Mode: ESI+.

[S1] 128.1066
vs > 50 % | 83.0853 [C6H11+ loss of CH3NO]	128.1067 [C7H14NO+ (precursor)]
m 4–15 % | 55.0543 [C4H7+ loss of C3H7NO]	100.0757 [C5H10NO+ loss of C2H4]
w ≤ 4 % | 72.0805 [C4H10N+ loss of C3H4O]	82.0650 [C5H8N+ loss of C2H6O]	86.0598 [C4H8NO+ loss of C3H6]	86.0961 [C5H12N+ loss of C2H2O]	113.9638
ID: Composition C7H14NO+; not identified further. tR 816 s.

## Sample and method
Acquired on: Q Exactive HF
Study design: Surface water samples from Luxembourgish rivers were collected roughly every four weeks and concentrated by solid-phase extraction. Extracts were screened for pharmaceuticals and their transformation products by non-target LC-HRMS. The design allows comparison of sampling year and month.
Material: river surface water
Method: LC-HRMS Q Exactive HF, positive mode
Extract: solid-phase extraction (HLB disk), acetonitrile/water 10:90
Setting: river, Luxembourg monitoring
Study: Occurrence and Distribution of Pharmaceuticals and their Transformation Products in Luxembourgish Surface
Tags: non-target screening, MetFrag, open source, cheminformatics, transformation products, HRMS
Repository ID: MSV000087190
